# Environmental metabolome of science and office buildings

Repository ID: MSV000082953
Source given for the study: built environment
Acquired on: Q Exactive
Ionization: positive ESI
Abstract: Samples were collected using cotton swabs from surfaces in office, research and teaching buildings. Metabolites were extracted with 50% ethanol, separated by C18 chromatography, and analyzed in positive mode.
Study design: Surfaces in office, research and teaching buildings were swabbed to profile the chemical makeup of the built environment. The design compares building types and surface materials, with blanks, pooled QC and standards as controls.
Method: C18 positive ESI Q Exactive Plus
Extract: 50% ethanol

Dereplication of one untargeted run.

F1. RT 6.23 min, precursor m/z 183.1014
(93.0697 267)[C7H9+ loss of C3H6O3]  (95.0490 527)[C6H7O+ loss of C4H8O2]  (95.0854 323)[C7H11+ loss of C3H4O3]  (97.0647 235)[C6H9O+ loss of C4H6O2]  (99.0439 261)[C5H7O2+ loss of C5H8O]  (113.9635 406)
(123.0439 999)[C7H7O2+ loss of C3H8O]  (123.0802 486)[C8H11O+ loss of C2H4O2]  (125.0595 668)[C7H9O2+ loss of C3H6O]  (131.9741 244)  (137.0959 391)[C9H13O+ loss of CH2O2]  (155.0700 415)[C8H11O3+ loss of C2H4]
(165.0907 716)[C10H13O2+ loss of H2O]  (183.1015 406)[C10H15O3+ (precursor)]
Call: Ion C10H15O3+, likely [M+H]+ of C10H14O3; structure open.

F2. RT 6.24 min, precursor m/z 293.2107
(67.0542 34)[C5H7+]  (71.0855 98)[C5H11+]  (81.0697 50)[C6H9+]  (93.0697 39)[C7H9+]  (95.0489 91)[C6H7O+]  (95.0853 58)[C7H11+]
(99.0803 76)[C6H11O+]  (119.0854 32)[C9H11+]  (149.0959 54)[C10H13O+]  (151.1115 575)[C10H15O+]  (152.1149 37)  (177.1271 78)[C12H17O+]
(275.1999 74)[C18H27O2+ loss of H2O]  (293.2105 999)[C18H29O3+ (precursor)]
Call: The ion is C18H29O3+.

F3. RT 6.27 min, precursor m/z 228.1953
(55.0545 180)[C4H7+]  (67.0543 383)[C5H7+]  (69.0699 251)[C5H9+]  (81.0698 419)[C6H9+]  (83.0854 460)[C6H11+]  (95.0854 999)[C7H11+]
(97.1010 324)[C7H13+]  (100.1119 397)[C6H14N+]  (109.1010 968)[C8H13+]  (119.0854 185)[C9H11+]  (123.0802 196)[C8H11O+]  (133.1011 250)[C10H13+ loss of C3H13NO2]
(175.1477 573)[C13H19+ loss of 2 H2O + NH3]  (193.1584 276)[C13H21O+ loss of H2O + NH3]
Call: The ion is C13H26NO2+. Likely class: Fatty Acyls.

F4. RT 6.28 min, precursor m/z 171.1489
(55.0544 29)[C4H7+]  (72.0443 331)[C3H6NO+ loss of C6H13N]  (83.0854 91)[C6H11+ loss of C3H8N2O]  (84.0443 145)[C4H6NO+ loss of C5H13N]  (89.0708 609)[C3H9N2O+ loss of C6H10]  (100.1116 30)[C6H14N+ loss of C3H5NO]
(107.0854 35)[C8H11+ loss of CH8N2O]  (109.1009 25)[C8H13+ loss of CH6N2O]  (130.0078 21)  (130.0497 240)  (148.0184 31)  (148.9769 60)
(153.0907 33)  (171.1489 999)[C9H19N2O+ (precursor)]
Call: Ion C9H19N2O+, likely [M+H]+ of C9H18N2O; structure open.
Structure candidates for C9H18N2O [M+H]+, most likely first: 3-Cyclohexyl-1,1-dimethylurea, CN(C)C(=O)NC1CCCCC1 (0.14); other (0.86)

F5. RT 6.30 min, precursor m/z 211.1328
(81.0698 57)[C6H9+]  (95.0854 88)[C7H11+]  (99.0439 150)[C5H7O2+]  (105.0334 523)[C7H5O+]  (107.0854 60)[C8H11+]  (109.1012 79)[C8H13+]
(133.1010 92)[C10H13+ loss of C2H6O3]  (135.1167 60)[C10H15+ loss of C2H4O3]  (149.0595 999)[C9H9O2+ loss of C3H10O]  (150.0630 76)  (153.0908 96)[C9H13O2+ loss of C3H6O]  (170.0961 287)
(175.1482 58)  (193.1223 91)[C12H17O2+ loss of H2O]
Call: The ion is C12H19O3+.

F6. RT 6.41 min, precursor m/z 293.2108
(71.0855 248)[C5H11+]  (81.0699 312)[C6H9+]  (93.0697 205)[C7H9+]  (95.0490 205)[C6H7O+]  (95.0854 268)[C7H11+]  (99.0803 266)[C6H11O+]
(107.0854 225)[C8H11+]  (109.1010 186)[C8H13+]  (125.0959 266)  (133.1012 185)[C10H13+]  (149.0959 305)[C10H13O+]  (151.1115 505)[C10H15O+]
(275.2001 357)[C18H27O2+ loss of H2O]  (293.2108 999)[C18H29O3+ (precursor)]
Call: Tentative composition C18H29O3+.

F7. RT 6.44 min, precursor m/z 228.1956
(67.0543 280)[C5H7+]  (69.0699 208)[C5H9+]  (71.0491 196)[C4H7O+]  (81.0698 457)[C6H9+]  (83.0855 478)[C6H11+]  (95.0854 932)[C7H11+]
(97.1011 363)[C7H13+]  (100.1119 331)[C6H14N+]  (109.1011 999)[C8H13+]  (123.0803 195)[C8H11O+]  (133.1011 301)[C10H13+ loss of C3H13NO2]  (163.9648 255)
(175.1480 764)[C13H19+ loss of 2 H2O + NH3]  (193.1585 405)[C13H21O+ loss of H2O + NH3]
Call: The ion is C13H26NO2+.

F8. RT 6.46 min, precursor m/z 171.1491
(55.0545 24)[C4H7+]  (72.0443 334)[C3H6NO+ loss of C6H13N]  (83.0854 93)[C6H11+ loss of C3H8N2O]  (84.0443 159)[C4H6NO+ loss of C5H13N]  (89.0708 607)[C3H9N2O+ loss of C6H10]  (107.0854 34)[C8H11+ loss of CH8N2O]
(109.1010 22)  (125.0959 30)  (130.0497 280)  (130.9663 22)  (148.0180 37)  (148.9768 57)
(153.0910 32)  (171.1489 999)[C9H19N2O+ (precursor)]
Call: Ion C9H19N2O+, likely [M+H]+ of C9H18N2O; structure open.
Structure candidates for C9H18N2O [M+H]+, most likely first: 3-Cyclohexyl-1,1-dimethylurea, CN(C)C(=O)NC1CCCCC1 (0.14); other (0.86)

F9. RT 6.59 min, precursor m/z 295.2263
(67.0543 679)[C5H7+]  (69.0699 708)[C5H9+]  (71.0856 700)[C5H11+]  (81.0699 942)[C6H9+]  (93.0697 659)[C7H9+]  (95.0853 999)[C7H11+]
(99.0802 668)[C6H11O+]  (107.0853 956)[C8H11+]  (121.1009 600)[C9H13+]  (123.0801 580)[C8H11O+]  (125.0959 715)  (133.1010 575)[C10H13+]
(151.1116 613)[C10H15O+]  (277.2159 972)[C18H29O2+ loss of H2O]
Call: The ion is C18H31O3+.

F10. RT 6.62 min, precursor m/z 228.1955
(55.0545 193)[C4H7+]  (67.0543 330)[C5H7+]  (69.0699 212)[C5H9+]  (81.0698 453)[C6H9+]  (83.0854 490)[C6H11+]  (95.0854 999)[C7H11+]
(97.1011 362)[C7H13+]  (100.1119 399)[C6H14N+]  (109.1011 889)[C8H13+]  (123.0804 175)[C8H11O+]  (133.1010 239)[C10H13+ loss of C3H13NO2]  (163.9646 227)
(175.1479 578)[C13H19+ loss of 2 H2O + NH3]  (193.1586 283)[C13H21O+ loss of H2O + NH3]
Call: The ion is C13H26NO2+.

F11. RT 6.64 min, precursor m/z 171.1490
(55.0545 27)[C4H7+]  (72.0444 323)[C3H6NO+ loss of C6H13N]  (83.0854 79)[C6H11+ loss of C3H8N2O]  (84.0443 153)[C4H6NO+ loss of C5H13N]  (89.0708 597)[C3H9N2O+ loss of C6H10]  (93.0698 21)
(107.0855 26)[C8H11+ loss of CH8N2O]  (109.1011 22)  (130.0498 259)  (130.1592 20)  (148.0184 24)  (148.9769 50)
(153.0909 36)  (171.1490 999)[C9H19N2O+ (precursor)]
Call: Ion C9H19N2O+, likely [M+H]+ of C9H18N2O; structure open.
Structure candidates for C9H18N2O [M+H]+, most likely first: 3-Cyclohexyl-1,1-dimethylurea, CN(C)C(=O)NC1CCCCC1 (0.14); other (0.86)

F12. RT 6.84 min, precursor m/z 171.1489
(55.0545 33)[C4H7+]  (72.0443 319)[C3H6NO+ loss of C6H13N]  (83.0854 96)[C6H11+ loss of C3H8N2O]  (84.0443 193)[C4H6NO+ loss of C5H13N]  (89.0708 658)[C3H9N2O+ loss of C6H10]  (107.0855 24)
(109.1012 21)  (111.0803 23)  (125.0959 31)  (130.0498 333)  (148.0177 20)  (148.9767 42)
(153.0907 31)  (171.1490 999)[C9H19N2O+ (precursor)]
Call: Ion C9H19N2O+, likely [M+H]+ of C9H18N2O; structure open.
Structure candidates for C9H18N2O [M+H]+, most likely first: 3-Cyclohexyl-1,1-dimethylurea, CN(C)C(=O)NC1CCCCC1 (0.14); other (0.86)
